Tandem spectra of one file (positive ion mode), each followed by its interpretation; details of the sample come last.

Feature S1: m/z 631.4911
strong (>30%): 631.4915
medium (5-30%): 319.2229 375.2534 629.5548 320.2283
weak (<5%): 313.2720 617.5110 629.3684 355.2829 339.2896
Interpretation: Ion C37H68NaO6+, likely [M+Na]+ of C37H68O6; structure open. Likely class: Glycerolipids. Confidence 0.98. Retention 11.1 min.
Assigned peaks: m/z 313.2720 C19H37O3+; m/z 319.2229 C18H32NaO3+; m/z 339.2896 C21H39O3+; m/z 355.2829 C21H39O4+; m/z 631.4915 C37H68NaO6+ precursor

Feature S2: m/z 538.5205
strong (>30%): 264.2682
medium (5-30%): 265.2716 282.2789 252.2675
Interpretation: ceramide; Cer 18:1;O2/16:0; C34H67NO3; [M+H]+. Retention 11.4 min.
Assigned peaks: m/z 252.2675 C17H34N+; m/z 264.2682 C18H34N+; m/z 282.2789 C18H36NO+

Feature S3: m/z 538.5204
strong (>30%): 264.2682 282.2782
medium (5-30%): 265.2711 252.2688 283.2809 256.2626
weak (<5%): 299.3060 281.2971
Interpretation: Head-group and chain ions give ceramide: Cer 18:1;O2/16:0, C34H67NO3, [M+H]+. Retention 11.3 min.
Assigned peaks: m/z 252.2688 C17H34N+; m/z 256.2626 C16H34NO+; m/z 264.2682 C18H34N+; m/z 282.2782 C18H36NO+

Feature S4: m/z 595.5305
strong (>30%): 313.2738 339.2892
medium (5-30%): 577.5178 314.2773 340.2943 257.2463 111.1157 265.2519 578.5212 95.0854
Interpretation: Tentative composition C37H71O5+. Retention 11.0 min.
Assigned peaks: m/z 95.0854 C7H11+; m/z 111.1157 C8H15+; m/z 257.2463 C16H33O2+; m/z 265.2519 C18H33O+; m/z 313.2738 C19H37O3+; m/z 339.2892 C21H39O3+; m/z 577.5178 C37H69O4+ loss of H2O

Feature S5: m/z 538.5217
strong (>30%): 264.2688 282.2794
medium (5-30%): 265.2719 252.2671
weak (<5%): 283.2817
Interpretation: ceramide; Cer 18:1;O2/16:0; C34H67NO3; [M+H]+. Retention 11.3 min.
Assigned peaks: m/z 252.2671 C17H34N+; m/z 264.2688 C18H34N+; m/z 282.2794 C18H36NO+

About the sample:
Source given for the study: food metagenome
Mass spectrometer: maXis
Preparation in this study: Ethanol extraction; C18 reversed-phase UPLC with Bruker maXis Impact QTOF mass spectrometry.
Material: food
Method: C18 RP-UPLC, Bruker maXis Impact QTOF
Extract: ethanol
Dataset: ONR - Human Diet - QTOF
